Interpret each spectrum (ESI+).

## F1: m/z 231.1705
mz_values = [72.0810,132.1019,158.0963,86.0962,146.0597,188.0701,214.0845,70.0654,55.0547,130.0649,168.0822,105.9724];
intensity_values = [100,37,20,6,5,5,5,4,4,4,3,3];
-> C11H23N2O3+; most likely C11H22N2O3 as [M+H]+. No structure assigned. Class: Carboxylic acids and derivatives. Eluted at 121 s.
Chance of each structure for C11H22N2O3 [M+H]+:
- Valylleucine, CC(C)CC(NC(=O)C(N)C(C)C)C(=O)O: 18%
- ValylIsoleucine, CCC(C)C(NC(=O)C(N)C(C)C)C(=O)O: 6%
- not listed: 76%
Assigned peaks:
- 55.0547 C4H7+
- 70.0654 C4H8N+
- 72.0810 C4H10N+
- 86.0962 C5H12N+
- 132.1019 C6H14NO2+ (loss of C5H9NO)

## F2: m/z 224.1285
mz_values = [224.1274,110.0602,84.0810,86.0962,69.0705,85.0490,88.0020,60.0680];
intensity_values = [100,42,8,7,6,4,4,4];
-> The ion is C12H18NO3+. Eluted at 124 s.
Assigned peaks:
- 69.0705 C5H9+
- 84.0810 C5H10N+
- 86.0962 C5H12N+
- 88.0020 C2H2NO3+
- 110.0602 C6H8NO+
- 224.1274 C12H18NO3+ precursor

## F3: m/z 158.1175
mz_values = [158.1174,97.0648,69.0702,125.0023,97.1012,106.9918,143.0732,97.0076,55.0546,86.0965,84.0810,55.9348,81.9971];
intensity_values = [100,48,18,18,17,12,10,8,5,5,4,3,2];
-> The ion is C8H16NO2+. Eluted at 125 s.
Assigned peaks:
- 55.0546 C4H7+
- 69.0702 C5H9+ (loss of C3H7NO2)
- 84.0810 C5H10N+ (loss of C3H6O2)
- 86.0965 C5H12N+ (loss of C3H4O2)
- 97.0648 C6H9O+ (loss of C2H7NO)
- 97.1012 C7H13+ (loss of CH3NO2)
- 158.1174 C8H16NO2+ precursor

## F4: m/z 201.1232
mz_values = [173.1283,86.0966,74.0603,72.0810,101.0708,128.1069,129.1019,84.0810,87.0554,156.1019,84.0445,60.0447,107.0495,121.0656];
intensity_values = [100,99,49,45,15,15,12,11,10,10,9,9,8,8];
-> The ion is C9H17N2O3+. Class: Carboxylic acids and derivatives. Eluted at 128 s.
Assigned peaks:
- 60.0447 C2H6NO+
- 72.0810 C4H10N+
- 74.0603 C3H8NO+
- 84.0445 C4H6NO+
- 84.0810 C5H10N+
- 86.0966 C5H12N+
- 87.0554 C3H7N2O+
- 101.0708 C4H9N2O+
- 107.0495 C7H7O+ (loss of C2H10N2O2)
- 121.0656 C8H9O+ (loss of CH8N2O2)
- 128.1069 C7H14NO+ (loss of C2H3NO2)
- 129.1019 C6H13N2O+ (loss of C3H4O2)
- 156.1019 C8H14NO2+ (loss of CH3NO)
- 173.1283 C8H17N2O2+ (loss of CO)

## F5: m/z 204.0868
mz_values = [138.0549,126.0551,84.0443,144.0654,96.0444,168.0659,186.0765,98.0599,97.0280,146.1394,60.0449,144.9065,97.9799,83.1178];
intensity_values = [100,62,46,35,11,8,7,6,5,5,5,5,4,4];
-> Putatively N-acetylglucosamine (C8H15NO6, [M+H-H2O]+): CC(=O)NC1C(O)OC(CO)C(O)C1O Could also be N-Acetyl-D-Mannosamine (CC(=O)NC(C=O)C(O)C(O)C(O)CO). Class: Organooxygen compounds. Eluted at 131 s.
Assigned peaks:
- 60.0449 C2H6NO+
- 84.0443 C4H6NO+
- 96.0444 C5H6NO+
- 97.0280 C5H5O2+
- 98.0599 C5H8NO+
- 126.0551 C6H8NO2+ (loss of C2H6O3)
- 138.0549 C7H8NO2+ (loss of CH6O3)
- 144.0654 C6H10NO3+ (loss of C2H4O2)
- 168.0659 C8H10NO3+ (loss of 2 H2O)
- 186.0765 C8H12NO4+ (loss of H2O)

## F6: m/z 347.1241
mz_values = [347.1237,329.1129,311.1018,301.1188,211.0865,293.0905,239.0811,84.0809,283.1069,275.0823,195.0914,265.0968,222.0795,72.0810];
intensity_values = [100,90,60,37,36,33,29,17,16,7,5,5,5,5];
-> C17H19N2O6+; most likely C17H18N2O6 as [M+H]+. No structure assigned. Class: Harmala alkaloids. Eluted at 131 s.
Chance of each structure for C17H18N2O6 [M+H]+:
- O=C(O)c1cc2c([nH]c3ccccc32)c(C(O)CC(O)C(O)CO)n1 (in silico): 13%
- O=C(O)C(O)CC(O)C(O)C(O)c1nccc2c1[nH]c1ccccc12 (in silico): 4%
- not listed: 83%
Assigned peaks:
- 72.0810 C4H10N+
- 84.0809 C5H10N+
- 195.0914 C13H11N2+
- 211.0865 C13H11N2O+
- 239.0811 C14H11N2O2+
- 265.0968 C16H13N2O2+ (loss of CH6O4)
- 275.0823 C17H11N2O2+ (loss of H8O4)
- 283.1069 C16H15N2O3+ (loss of CH2O2 + H2O)
- 293.0905 C14H15NO6+•
- 301.1188 C16H17N2O4+ (loss of CH2O2)
- 311.1018 C17H15N2O4+ (loss of 2 H2O)
- 329.1129 C17H17N2O5+ (loss of H2O)
- 347.1237 C17H19N2O6+ precursor

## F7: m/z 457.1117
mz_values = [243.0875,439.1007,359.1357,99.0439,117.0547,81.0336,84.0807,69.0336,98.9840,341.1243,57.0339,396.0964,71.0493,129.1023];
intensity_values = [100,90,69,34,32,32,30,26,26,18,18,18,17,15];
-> C17H21N4O9P, seen as [M+H]+. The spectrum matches flavin mononucleotide, Cc1cc2nc3c(=O)[nH]c(=O)nc-3n(CC(O)C(O)C(O)COP(=O)(O)O)c2cc1C (MSI level 2). Compound class: Nucleosides, nucleotides, and analogues / Flavin nucleotides. Eluted at 133 s.
Assigned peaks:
- 57.0339 C3H5O+
- 69.0336 C4H5O+
- 71.0493 C4H7O+
- 81.0336 C5H5O+
- 84.0807 C5H10N+
- 98.9840 H4O4P+
- 99.0439 C5H7O2+
- 117.0547 C5H9O3+
- 243.0875 C12H11N4O2+ (piece *n1c2nc(=O)[nH]c(=O)c-2nc2cc(C)c(C)cc21)
- 359.1357 C17H19N4O5+ (loss of H3PO4)
- 396.0964 C16H19N3O7P+ (loss of CH3NO2)
- 439.1007 C17H20N4O8P+ (loss of H2O)

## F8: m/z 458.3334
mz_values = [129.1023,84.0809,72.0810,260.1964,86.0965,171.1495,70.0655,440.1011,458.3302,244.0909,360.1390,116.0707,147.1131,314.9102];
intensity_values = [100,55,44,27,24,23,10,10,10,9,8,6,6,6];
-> C22H44N5O5+; most likely C22H43N5O5 as [M+H]+. No structure assigned. Eluted at 134 s.
Assigned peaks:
- 70.0655 C4H8N+
- 72.0810 C4H10N+
- 84.0809 C5H10N+
- 86.0965 C5H12N+
- 116.0707 C5H10NO2+
- 129.1023 C6H13N2O+
- 147.1131 C6H15N2O2+
- 171.1495 C9H19N2O+
- 260.1964 C12H26N3O3+
- 458.3302 C22H44N5O5+ precursor

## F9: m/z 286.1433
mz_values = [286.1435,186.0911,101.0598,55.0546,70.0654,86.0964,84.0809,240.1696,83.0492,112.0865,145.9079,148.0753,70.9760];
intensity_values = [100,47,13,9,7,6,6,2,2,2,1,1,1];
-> The ion is C17H20NO3+. Eluted at 135 s.
Assigned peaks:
- 55.0546 C4H7+
- 70.0654 C4H8N+
- 84.0809 C5H10N+
- 86.0964 C5H12N+
- 101.0598 C5H9O2+
- 186.0911 C12H12NO+
- 286.1435 C17H20NO3+ precursor

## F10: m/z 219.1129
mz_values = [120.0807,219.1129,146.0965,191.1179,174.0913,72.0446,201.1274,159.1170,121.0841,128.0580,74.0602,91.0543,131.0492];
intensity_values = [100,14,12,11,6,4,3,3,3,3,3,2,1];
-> The ion is C12H15N2O2+. Class: Carboxylic acids and derivatives. Eluted at 138 s.
Chance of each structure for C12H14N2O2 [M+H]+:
- Cyclo(L-Phe-Ala), CC1NC(=O)C(Cc2ccccc2)NC1=O: 46%
- not listed: 54%
Assigned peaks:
- 120.0807 C8H10N+ (loss of C4H5NO2)
- 146.0965 C10H12N+ (loss of C2H3NO2)
- 174.0913 C11H12NO+ (loss of CH3NO)
- 191.1179 C11H15N2O+ (loss of CO)
- 219.1129 C12H15N2O2+ precursor

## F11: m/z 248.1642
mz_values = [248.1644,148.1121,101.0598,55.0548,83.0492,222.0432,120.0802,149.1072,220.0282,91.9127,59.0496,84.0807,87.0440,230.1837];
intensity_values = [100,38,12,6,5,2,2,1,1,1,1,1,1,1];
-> The ion is C15H22NO2+. Eluted at 145 s.
Assigned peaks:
- 55.0548 C4H7+
- 83.0492 C5H7O+
- 101.0598 C5H9O2+
- 120.0802 C8H10N+
- 148.1121 C10H14N+
- 248.1644 C15H22NO2+ precursor

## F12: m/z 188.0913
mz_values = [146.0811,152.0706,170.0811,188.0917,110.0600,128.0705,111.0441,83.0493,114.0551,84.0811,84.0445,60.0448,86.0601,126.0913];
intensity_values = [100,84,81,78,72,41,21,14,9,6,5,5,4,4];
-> The ion is C8H14NO4+. Class: Organooxygen compounds. Eluted at 146 s.
Assigned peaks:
- 60.0448 C2H6NO+
- 83.0493 C5H7O+
- 84.0445 C4H6NO+
- 84.0811 C5H10N+
- 86.0601 C4H8NO+
- 110.0600 C6H8NO+ (loss of C2H6O3)
- 111.0441 C6H7O2+ (loss of C2H7NO2)
- 114.0551 C5H8NO2+ (loss of C3H6O2)
- 128.0705 C6H10NO2+ (loss of C2H4O2)
- 146.0811 C6H12NO3+ (loss of C2H2O)
- 152.0706 C8H10NO2+ (loss of 2 H2O)
- 170.0811 C8H12NO3+ (loss of H2O)
- 188.0917 C8H14NO4+ precursor

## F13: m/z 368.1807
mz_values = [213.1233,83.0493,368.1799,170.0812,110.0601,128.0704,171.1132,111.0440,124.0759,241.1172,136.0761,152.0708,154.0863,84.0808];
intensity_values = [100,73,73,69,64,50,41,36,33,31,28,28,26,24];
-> Best ion formula, uncertain: C17H26N3O6+. Eluted at 146 s.
Assigned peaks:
- 83.0493 C5H7O+
- 84.0808 C5H10N+
- 110.0601 C6H8NO+
- 111.0440 C6H7O2+
- 124.0759 C7H10NO+
- 128.0704 C6H10NO2+
- 136.0761 C8H10NO+
- 152.0708 C8H10NO2+
- 154.0863 C8H12NO2+
- 170.0812 C8H12NO3+
- 171.1132 C8H15N2O2+
- 213.1233 C10H17N2O3+
- 368.1799 C17H26N3O6+ precursor

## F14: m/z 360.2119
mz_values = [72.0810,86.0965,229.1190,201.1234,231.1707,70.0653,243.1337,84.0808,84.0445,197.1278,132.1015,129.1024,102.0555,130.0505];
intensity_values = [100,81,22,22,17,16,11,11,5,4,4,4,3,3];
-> C16H30N3O6+; most likely C16H29N3O6 as [M+H]+. No structure assigned. Class: Carboxylic acids and derivatives. Eluted at 146 s.
Assigned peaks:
- 70.0653 C4H8N+
- 72.0810 C4H10N+
- 84.0445 C4H6NO+
- 84.0808 C5H10N+
- 86.0965 C5H12N+
- 197.1278 C10H17N2O2+
- 201.1234 C9H17N2O3+
- 229.1190 C10H17N2O4+
- 231.1707 C11H23N2O3+
- 243.1337 C11H19N2O4+

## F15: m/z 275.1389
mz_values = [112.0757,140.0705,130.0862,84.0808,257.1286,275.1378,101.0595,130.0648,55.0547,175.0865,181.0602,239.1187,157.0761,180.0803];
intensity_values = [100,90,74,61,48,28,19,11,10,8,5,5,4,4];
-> C15H19N2O3+; most likely C15H18N2O3 as [M+H]+. No structure assigned. Eluted at 150 s.
Chance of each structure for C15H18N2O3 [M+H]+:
- O=C(O)CCCCNCC(=O)c1c[nH]c2ccccc12 (in silico): 10%
- not listed: 90%
Assigned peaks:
- 55.0547 C4H7+
- 84.0808 C5H10N+
- 101.0595 C5H9O2+
- 112.0757 C6H10NO+
- 130.0648 C9H8N+
- 130.0862 C6H12NO2+
- 140.0705 C7H10NO2+
- 157.0761 C10H9N2+
- 175.0865 C10H11N2O+
- 181.0602 C8H9N2O3+ (loss of C7H10)
- 239.1187 C15H15N2O+ (loss of 2 H2O)
- 257.1286 C15H17N2O2+ (loss of H2O)
- 275.1378 C15H19N2O3+ precursor

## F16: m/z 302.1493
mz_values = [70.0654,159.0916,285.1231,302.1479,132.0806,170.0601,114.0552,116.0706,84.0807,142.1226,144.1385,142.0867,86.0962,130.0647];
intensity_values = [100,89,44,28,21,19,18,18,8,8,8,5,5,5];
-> trp-pro, NC(Cc1c[nH]c2ccccc12)C(=O)N1CCCC1C(=O)O or a close isomer (C16H19N3O3, [M+H]+). Class: Carboxylic acids and derivatives. Eluted at 152 s.
Chance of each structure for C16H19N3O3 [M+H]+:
- trp-pro, NC(Cc1c[nH]c2ccccc12)C(=O)N1CCCC1C(=O)O: 90%
- not listed: 10%
Assigned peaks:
- 70.0654 C4H8N+
- 84.0807 C5H10N+
- 86.0962 C5H12N+
- 114.0552 C5H8NO2+
- 116.0706 C5H10NO2+
- 130.0647 C9H8N+
- 132.0806 C9H10N+
- 142.0867 C7H12NO2+
- 142.1226 C8H16NO+
- 159.0916 C10H11N2+
- 170.0601 C11H8NO+
- 285.1231 C16H17N2O3+ (loss of NH3)
- 302.1479 C16H20N3O3+ precursor

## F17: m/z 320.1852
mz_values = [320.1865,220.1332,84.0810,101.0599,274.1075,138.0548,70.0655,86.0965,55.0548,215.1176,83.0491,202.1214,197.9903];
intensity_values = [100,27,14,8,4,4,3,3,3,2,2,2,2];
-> The ion is C18H26NO4+. Eluted at 154 s.
Assigned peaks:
- 55.0548 C4H7+
- 70.0655 C4H8N+
- 83.0491 C5H7O+
- 84.0810 C5H10N+
- 86.0965 C5H12N+
- 101.0599 C5H9O2+
- 138.0548 C7H8NO2+
- 220.1332 C13H18NO2+
- 320.1865 C18H26NO4+ precursor

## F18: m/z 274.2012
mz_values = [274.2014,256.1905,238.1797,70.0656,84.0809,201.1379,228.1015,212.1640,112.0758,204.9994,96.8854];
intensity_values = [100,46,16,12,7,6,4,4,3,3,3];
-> C14H28NO4+; most likely C14H27NO4 as [M+H]+. No structure assigned. Eluted at 154 s.
Assigned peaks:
- 70.0656 C4H8N+
- 84.0809 C5H10N+
- 112.0758 C6H10NO+
- 212.1640 C12H22NO2+ (loss of C2H6O2)
- 238.1797 C14H24NO2+ (loss of 2 H2O)
- 256.1905 C14H26NO3+ (loss of H2O)
- 274.2014 C14H28NO4+ precursor

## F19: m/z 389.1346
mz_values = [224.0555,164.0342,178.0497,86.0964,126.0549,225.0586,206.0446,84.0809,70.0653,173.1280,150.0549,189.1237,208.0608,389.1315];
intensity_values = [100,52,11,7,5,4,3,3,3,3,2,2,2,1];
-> C19H21N2O7+; most likely C19H20N2O7 as [M+H]+. No structure assigned. Class: Carboxylic acids and derivatives. Eluted at 154 s.
Assigned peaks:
- 86.0964 C5H12N+
- 126.0549 C6H8NO2+
- 164.0342 C8H6NO3+
- 178.0497 C9H8NO3+
- 224.0555 C10H10NO5+
- 389.1315 C19H21N2O7+ precursor

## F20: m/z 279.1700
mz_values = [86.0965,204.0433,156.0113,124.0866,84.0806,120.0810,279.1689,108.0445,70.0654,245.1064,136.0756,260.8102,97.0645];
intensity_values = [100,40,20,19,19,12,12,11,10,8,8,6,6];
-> C15H23N2O3+; most likely C15H22N2O3 as [M+H]+. No structure assigned. Class: Carboxylic acids and derivatives. Eluted at 156 s.
Chance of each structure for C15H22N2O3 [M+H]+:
- H-Ile-Phe, CCC(C)C(N)C(=O)NC(Cc1ccccc1)C(=O)O: 16%
- H-Leu-Phe-OH, CC(C)CC(N)C(=O)NC(Cc1ccccc1)C(=O)O: 12%
- not listed: 72%
Assigned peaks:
- 70.0654 C4H8N+
- 84.0806 C5H10N+
- 86.0965 C5H12N+
- 97.0645 C6H9O+
- 108.0445 C6H6NO+
- 120.0810 C8H10N+
- 136.0756 C8H10NO+
- 279.1689 C15H23N2O3+ precursor

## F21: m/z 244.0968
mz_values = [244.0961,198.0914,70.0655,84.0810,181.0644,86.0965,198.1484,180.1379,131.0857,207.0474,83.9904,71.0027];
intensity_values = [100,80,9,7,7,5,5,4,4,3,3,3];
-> The ion is C14H14NO3+. Eluted at 159 s.
Assigned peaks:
- 70.0655 C4H8N+
- 131.0857 C10H11+
- 181.0644 C13H9O+ (loss of CH5NO2)
- 198.0914 C13H12NO+ (loss of CH2O2)
- 244.0961 C14H14NO3+ precursor

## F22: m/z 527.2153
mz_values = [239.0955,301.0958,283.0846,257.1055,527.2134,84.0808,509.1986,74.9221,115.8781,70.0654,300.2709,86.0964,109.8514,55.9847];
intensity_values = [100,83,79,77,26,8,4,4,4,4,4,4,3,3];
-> Unknown. Eluted at 162 s.

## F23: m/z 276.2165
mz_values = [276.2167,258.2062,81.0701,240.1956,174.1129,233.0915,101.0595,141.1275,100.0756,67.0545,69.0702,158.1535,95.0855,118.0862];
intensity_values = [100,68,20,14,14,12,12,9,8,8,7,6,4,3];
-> C14H30NO4+; most likely C14H29NO4 as [M+H]+. No structure assigned. Eluted at 163 s.
Assigned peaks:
- 67.0545 C5H7+
- 69.0702 C5H9+
- 81.0701 C6H9+
- 95.0855 C7H11+
- 100.0756 C5H10NO+
- 101.0595 C5H9O2+
- 118.0862 C5H12NO2+
- 141.1275 C9H17O+
- 158.1535 C9H20NO+
- 174.1129 C8H16NO3+
- 240.1956 C14H26NO2+ (loss of 2 H2O)
- 258.2062 C14H28NO3+ (loss of H2O)
- 276.2167 C14H30NO4+ precursor

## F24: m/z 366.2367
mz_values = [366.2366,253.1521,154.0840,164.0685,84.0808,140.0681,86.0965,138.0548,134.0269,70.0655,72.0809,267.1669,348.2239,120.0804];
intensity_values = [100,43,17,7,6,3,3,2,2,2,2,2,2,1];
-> C17H33N3NaO4+; most likely C17H33N3O4 as [M+Na]+. No structure assigned. Eluted at 167 s.
Assigned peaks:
- 70.0655 C4H8N+
- 72.0809 C4H10N+
- 84.0808 C5H10N+
- 86.0965 C5H12N+
- 138.0548 C7H8NO2+
- 140.0681 C5H11NNaO2+
- 154.0840 C6H13NNaO2+
- 164.0685 C7H11NNaO2+
- 253.1521 C11H22N2NaO3+
- 366.2366 C17H33N3NaO4+ precursor

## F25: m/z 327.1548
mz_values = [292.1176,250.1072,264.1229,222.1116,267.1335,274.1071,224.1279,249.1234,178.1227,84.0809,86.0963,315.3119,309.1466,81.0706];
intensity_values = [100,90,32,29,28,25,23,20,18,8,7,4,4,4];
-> Best ion formula, uncertain: C15H23N2O6+. Eluted at 169 s.
Assigned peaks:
- 84.0809 C5H10N+
- 86.0963 C5H12N+
- 178.1227 C11H16NO+
- 222.1116 C12H16NO3+
- 224.1279 C12H18NO3+
- 249.1234 C13H17N2O3+ (loss of C2H6O3)
- 250.1072 C13H16NO4+ (loss of C2H7NO2)
- 264.1229 C14H18NO4+ (loss of CH5NO2)
- 267.1335 C13H19N2O4+ (loss of C2H4O2)
- 274.1071 C15H16NO4+ (loss of 2 H2O + NH3)
- 292.1176 C15H18NO5+ (loss of H2O + NH3)

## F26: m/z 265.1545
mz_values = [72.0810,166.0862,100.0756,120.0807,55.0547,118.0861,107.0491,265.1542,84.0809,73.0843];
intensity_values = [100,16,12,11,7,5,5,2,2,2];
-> C14H21N2O3+; most likely C14H20N2O3 as [M+H]+. No structure assigned. Class: Carboxylic acids and derivatives. Eluted at 170 s.
Chance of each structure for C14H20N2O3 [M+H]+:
- Valylphenylalanine, CC(C)C(N)C(=O)NC(Cc1ccccc1)C(=O)O: 39%
- not listed: 61%
Assigned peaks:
- 55.0547 C4H7+
- 72.0810 C4H10N+
- 100.0756 C5H10NO+
- 107.0491 C7H7O+
- 118.0861 C5H12NO2+
- 120.0807 C8H10N+
- 166.0862 C9H12NO2+ (loss of C5H9NO)
- 265.1542 C14H21N2O3+ precursor

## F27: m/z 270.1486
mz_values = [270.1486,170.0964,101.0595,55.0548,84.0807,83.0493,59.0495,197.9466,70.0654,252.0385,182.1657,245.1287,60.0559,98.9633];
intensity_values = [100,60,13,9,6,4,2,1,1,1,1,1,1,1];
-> C17H20NO2+; most likely C17H20NO2 as [M]+. No structure assigned. Eluted at 170 s.
Chance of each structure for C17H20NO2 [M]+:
- O=C(O)CCCC[n+]1ccc(Cc2ccccc2)cc1 (in silico): 9%
- O=C(O)CCCC[n+]1cccc(Cc2ccccc2)c1 (in silico): 8%
- not listed: 83%
Assigned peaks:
- 55.0548 C4H7+
- 83.0493 C5H7O+
- 84.0807 C5H10N+
- 101.0595 C5H9O2+
- 170.0964 C12H12N+
- 270.1486 C17H20NO2+ precursor

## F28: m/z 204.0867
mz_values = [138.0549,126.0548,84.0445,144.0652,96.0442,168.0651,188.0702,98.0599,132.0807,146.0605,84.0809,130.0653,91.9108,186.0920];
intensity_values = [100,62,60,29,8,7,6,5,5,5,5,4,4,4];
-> [M+H-H2O]+ of N-acetylglucosamine (C8H15NO6); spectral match. CC(=O)NC1C(O)OC(CO)C(O)C1O. Belongs to Organooxygen compounds. Eluted at 171 s.
Assigned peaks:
- 84.0445 C4H6NO+
- 96.0442 C5H6NO+
- 98.0599 C5H8NO+
- 126.0548 C6H8NO2+ (loss of C2H6O3)
- 138.0549 C7H8NO2+ (loss of CH6O3)
- 144.0652 C6H10NO3+ (loss of C2H4O2)
- 168.0651 C8H10NO3+ (loss of 2 H2O)

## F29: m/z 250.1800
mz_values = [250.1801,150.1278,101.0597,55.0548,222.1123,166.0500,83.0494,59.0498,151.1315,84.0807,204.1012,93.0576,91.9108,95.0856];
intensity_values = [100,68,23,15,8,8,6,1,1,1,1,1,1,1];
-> The ion is C15H24NO2+. Eluted at 172 s.
Assigned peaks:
- 55.0548 C4H7+
- 83.0494 C5H7O+
- 101.0597 C5H9O2+
- 150.1278 C10H16N+
- 250.1801 C15H24NO2+ precursor

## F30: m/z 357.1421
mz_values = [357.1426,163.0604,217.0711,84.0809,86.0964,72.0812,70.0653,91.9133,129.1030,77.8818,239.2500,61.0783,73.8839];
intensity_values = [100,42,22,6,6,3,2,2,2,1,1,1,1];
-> The ion is C17H22N2NaO5+. Another ion of the same compound would help confirm this. Eluted at 173 s.
Assigned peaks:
- 70.0653 C4H8N+
- 72.0812 C4H10N+
- 84.0809 C5H10N+
- 86.0964 C5H12N+
- 163.0604 C6H11O5+
- 217.0711 C10H12NNaO3+•
- 357.1426 C17H22N2NaO5+ precursor

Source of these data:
Source: Mus musculus
MS platform: Q Exactive
Setting: chronic disruption of rhythms
Latitude and longitude as deposited: 40.10 N, 107.25 W
Treatment: vehicle (borate-buffered saline)
Time: day -1
Material: feces
Method: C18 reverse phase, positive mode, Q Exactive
Social defeat: SHC
Strain: C57BL/6N
Data set: ONR Primary - Stool
